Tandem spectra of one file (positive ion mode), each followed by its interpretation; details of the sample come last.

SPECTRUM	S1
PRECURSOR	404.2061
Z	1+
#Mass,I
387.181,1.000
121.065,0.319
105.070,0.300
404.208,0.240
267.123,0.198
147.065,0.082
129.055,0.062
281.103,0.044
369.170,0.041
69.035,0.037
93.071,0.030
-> Ion C22H30NO6+, likely [M+NH4]+ of C22H26O6; structure open. Confidence 0.99. Retention time: 0.5 min.
Assigned peaks: 105.070: C8H9+; 121.065: C8H9O+; 129.055: C6H9O3+; 147.065: C6H11O4+; 267.123: C14H19O5+; 281.103: C14H17O6+; 369.170: C22H25O5+; 387.181: C22H27O6+; 404.208: C22H30NO6+ precursor
Candidates for C22H26O6 [M+NH4]+, with the chance of each: Cc1ccc(C2OC3COC(c4ccc(C)cc4)OC3C(C(O)CO)O2)cc1, p=0.47; Cc1cccc(C2OC3COC(c4cccc(C)c4)OC3C(C(O)CO)O2)c1, p=0.06; Cc1ccccc1C1OC2COC(c3ccccc3C)OC2C(C(O)CO)O1, p=0.05; Cc1ccc(C2OCC(C3OC(c4ccc(C)cc4)OC3C(O)CO)O2)cc1, p=0.04; not listed, p=0.38

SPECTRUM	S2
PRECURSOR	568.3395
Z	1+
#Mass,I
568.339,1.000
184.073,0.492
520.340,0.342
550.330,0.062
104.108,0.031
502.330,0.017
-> Fragments are those of a lysophosphatidylcholine. Mass fits LPC 22:6, C30H50NO7P, as [M+H]+. Double-bond position and branching are not determined. Retention time: 1.1 min.
Assigned peaks: 104.108: C5H14NO+; 184.073: C5H15NO4P+; 550.330: C30H49NO6P+; 568.339: C30H51NO7P+ precursor

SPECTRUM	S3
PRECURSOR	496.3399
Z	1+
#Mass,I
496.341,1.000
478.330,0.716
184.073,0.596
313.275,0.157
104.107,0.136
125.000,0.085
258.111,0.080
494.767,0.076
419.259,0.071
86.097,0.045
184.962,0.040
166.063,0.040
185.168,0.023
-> lysophosphatidylcholine; LPC 16:0; C24H50NO7P; [M+H]+. Branching and the place of the chain on the backbone are not determined. Retention time: 1.5 min.
Assigned peaks: 86.097: C5H12N+; 104.107: C5H14NO+; 125.000: C2H6O4P+; 166.063: C5H13NO3P+; 184.073: C5H15NO4P+; 313.275: C19H37O3+; 478.330: C24H49NO6P+; 496.341: C24H51NO7P+ precursor

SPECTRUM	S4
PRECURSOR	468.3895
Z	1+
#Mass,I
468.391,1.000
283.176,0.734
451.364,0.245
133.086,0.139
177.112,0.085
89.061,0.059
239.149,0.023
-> Ion C24H54NO7+, likely [M+NH4]+ of C24H50O7; structure open. Class: Organooxygen compounds. Confidence 0.98. Retention time: 1.7 min.
Assigned peaks: 283.176: C12H27O7+; 451.364: C24H51O7+; 468.391: C24H54NO7+ precursor
Candidates for C24H50O7 [M+NH4]+, with the chance of each: Hexaethylene glycol monododecyl ether, CCCCCCCCCCCCOCCOCCOCCOCCOCCOCCO, p=0.45; CCCCCCCCCCC(C)OCCOCCOCCOCCOCCOCCO (in silico), p=0.04; CCCCCCCC(CCCC)OCCOCCOCCOCCOCCOCCO, p=0.03; not listed, p=0.48

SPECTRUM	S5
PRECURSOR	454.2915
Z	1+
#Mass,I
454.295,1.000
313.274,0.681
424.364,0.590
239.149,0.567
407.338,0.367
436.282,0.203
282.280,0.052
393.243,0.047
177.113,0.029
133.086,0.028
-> LPE 16:0, C21H44NO7P, [M+H]+; lysophosphatidylethanolamine by its class-specific fragments. The spectrum gives chain length, not branching or attachment site. Retention time: 1.7 min.
Assigned peaks: 133.086: C6H13O3+; 177.113: C8H17O4+; 282.280: C18H36NO+; 313.274: C19H37O3+; 436.282: C21H43NO6P+; 454.295: C21H45NO7P+ precursor

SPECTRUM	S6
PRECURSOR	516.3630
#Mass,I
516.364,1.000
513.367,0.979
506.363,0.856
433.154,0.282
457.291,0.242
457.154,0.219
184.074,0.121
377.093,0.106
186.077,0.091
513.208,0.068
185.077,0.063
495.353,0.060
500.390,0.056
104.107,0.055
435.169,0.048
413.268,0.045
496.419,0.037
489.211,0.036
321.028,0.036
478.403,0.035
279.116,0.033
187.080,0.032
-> No confident match or formula. Retention time: 2.0 min.

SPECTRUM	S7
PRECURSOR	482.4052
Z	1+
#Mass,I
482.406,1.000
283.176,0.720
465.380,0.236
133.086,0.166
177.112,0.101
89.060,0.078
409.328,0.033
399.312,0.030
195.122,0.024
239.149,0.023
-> Ion C25H56NO7+, likely [M+NH4]+ of C25H52O7; structure open. Confidence 0.94. Retention time: 2.0 min.
Assigned peaks: 283.176: C12H27O7+; 465.380: C25H53O7+; 482.406: C25H56NO7+ precursor
Candidates for C25H52O7 [M+NH4]+, with the chance of each: CCCCCCCCCCCCCOCCOCCOCCOCCOCCOCCO, p=0.22; CCCCCCCCCCCC(C)OCCOCCOCCOCCOCCOCCO (in silico), p=0.10; not listed, p=0.68

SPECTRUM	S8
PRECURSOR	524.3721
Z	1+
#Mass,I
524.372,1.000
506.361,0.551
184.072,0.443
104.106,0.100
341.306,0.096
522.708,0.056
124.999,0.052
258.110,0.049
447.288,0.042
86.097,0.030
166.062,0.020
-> Level 3: LPC 18:0 | C26H54NO7P | [M+H]+. The spectrum gives chain length, not branching or attachment site. Retention time: 2.3 min.
Assigned peaks: 86.097: C5H12N+; 104.106: C5H14NO+; 124.999: C2H6O4P+; 184.072: C5H15NO4P+; 258.110: C8H21NO6P+; 341.306: C21H41O3+; 447.288: C23H44O6P+; 506.361: C26H53NO6P+; 524.372: C26H55NO7P+ precursor

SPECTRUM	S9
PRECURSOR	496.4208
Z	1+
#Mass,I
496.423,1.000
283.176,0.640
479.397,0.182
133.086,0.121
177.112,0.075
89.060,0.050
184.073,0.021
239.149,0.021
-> Ion C26H58NO7+, likely [M+NH4]+ of C26H54O7; structure open. Confidence 0.99. Retention time: 2.5 min.
Assigned peaks: 283.176: C12H27O7+; 479.397: C26H55O7+; 496.423: C26H58NO7+ precursor
Candidates for C26H54O7 [M+NH4]+, with the chance of each: 3,6,9,12,15,18-Hexaoxadotriacontan-1-ol, CCCCCCCCCCCCCCOCCOCCOCCOCCOCCOCCO, p=0.30; CCCCCCCCCCCCC(C)OCCOCCOCCOCCOCCOCCO (in silico), p=0.07; not listed, p=0.63

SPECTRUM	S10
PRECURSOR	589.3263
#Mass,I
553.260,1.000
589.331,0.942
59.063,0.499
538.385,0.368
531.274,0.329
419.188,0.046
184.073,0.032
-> Not annotated. Retention time: 2.8 min.

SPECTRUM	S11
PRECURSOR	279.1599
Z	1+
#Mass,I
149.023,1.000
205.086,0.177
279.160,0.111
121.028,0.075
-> Ion C16H23O4+, likely [M+H]+ of C16H22O4; structure open. Confidence 0.90. Retention time: 3.3 min.
Assigned peaks: 121.028: C7H5O2+; 149.023: C8H5O3+; 205.086: C12H13O3+; 279.160: C16H23O4+ precursor
Candidates for C16H22O4 [M+H]+, with the chance of each: Octyl hydrogen phthalate, CCCCCCCCOC(=O)c1ccccc1C(=O)O, p=0.30; Dibutyl phthalate, CCCCOC(=O)c1ccccc1C(=O)OCCCC, p=0.13; Diisobutyl phthalate, CC(C)COC(=O)c1ccccc1C(=O)OCC(C)C, p=0.04; Butyl isobutyl phthalate, CCCCOC(=O)c1ccccc1C(=O)OCC(C)C, p=0.03; not listed, p=0.50

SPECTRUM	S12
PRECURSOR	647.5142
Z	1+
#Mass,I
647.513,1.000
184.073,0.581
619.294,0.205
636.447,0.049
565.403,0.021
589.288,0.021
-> SM 30:1;O2, C35H71N2O6P, [M+H]+; sphingomyelin by its class-specific fragments. Retention time: 4.3 min.
Assigned peaks: 184.073: C5H15NO4P+; 647.513: C35H72N2O6P+ precursor

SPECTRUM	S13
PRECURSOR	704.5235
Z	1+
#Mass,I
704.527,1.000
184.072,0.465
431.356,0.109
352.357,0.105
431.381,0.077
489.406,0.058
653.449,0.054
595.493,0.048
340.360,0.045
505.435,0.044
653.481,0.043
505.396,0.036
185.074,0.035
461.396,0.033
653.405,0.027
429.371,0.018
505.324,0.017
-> phosphatidylcholine; PC 30:1; C38H74NO8P; [M+H]+. Retention time: 5.4 min.
Assigned peaks: 184.072: C5H15NO4P+; 352.357: C23H46NO+; 461.396: C30H53O3+; 489.406: C28H58O4P+; 505.435: C29H62O4P+; 704.527: C38H75NO8P+ precursor

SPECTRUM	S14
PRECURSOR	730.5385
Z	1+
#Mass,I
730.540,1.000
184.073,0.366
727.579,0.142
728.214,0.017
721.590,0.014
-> Fragments are those of a phosphatidylcholine. Mass fits PC 32:2, C40H76NO8P, as [M+H]+. Only the total of carbons and double bonds is known. Retention time: 5.4 min.
Assigned peaks: 184.073: C5H15NO4P+; 730.540: C40H77NO8P+ precursor

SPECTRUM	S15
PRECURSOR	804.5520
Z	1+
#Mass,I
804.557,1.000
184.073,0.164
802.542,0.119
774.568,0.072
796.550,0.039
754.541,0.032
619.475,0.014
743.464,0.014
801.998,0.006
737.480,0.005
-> Lipid: PC 38:7 (C46H78NO8P, [M+H]+). Retention time: 5.5 min.
Assigned peaks: 184.073: C5H15NO4P+; 754.541: C42H77NO8P+; 804.557: C46H79NO8P+ precursor

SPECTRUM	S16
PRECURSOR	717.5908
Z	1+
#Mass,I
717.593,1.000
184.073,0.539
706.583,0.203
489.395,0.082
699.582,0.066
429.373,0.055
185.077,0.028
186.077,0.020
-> Level 3: SM 35:1;O2 | C40H81N2O6P | [M+H]+. Only the total of carbons and double bonds is known. Retention time: 5.7 min.
Assigned peaks: 184.073: C5H15NO4P+; 699.582: C40H80N2O5P+; 717.593: C40H82N2O6P+ precursor

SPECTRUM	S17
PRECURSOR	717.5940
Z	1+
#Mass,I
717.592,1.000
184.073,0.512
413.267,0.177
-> [M+H]+ of SM 35:1;O2, C40H81N2O6P (rule-based lipid annotation). Retention time: 6.0 min.
Assigned peaks: 184.073: C5H15NO4P+; 717.592: C40H82N2O6P+ precursor

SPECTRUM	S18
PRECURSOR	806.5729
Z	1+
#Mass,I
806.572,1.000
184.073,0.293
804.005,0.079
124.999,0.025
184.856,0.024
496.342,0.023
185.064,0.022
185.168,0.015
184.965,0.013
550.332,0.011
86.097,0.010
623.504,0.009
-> [M+H]+ of PC 38:6, C46H80NO8P (rule-based lipid annotation). Sum composition; the individual chains are not resolved. Retention time: 6.0 min.
Assigned peaks: 124.999: C2H6O4P+; 184.073: C5H15NO4P+; 806.572: C46H81NO8P+ precursor

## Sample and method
Run type: pooled QC
Method: QTOF positive mode
Data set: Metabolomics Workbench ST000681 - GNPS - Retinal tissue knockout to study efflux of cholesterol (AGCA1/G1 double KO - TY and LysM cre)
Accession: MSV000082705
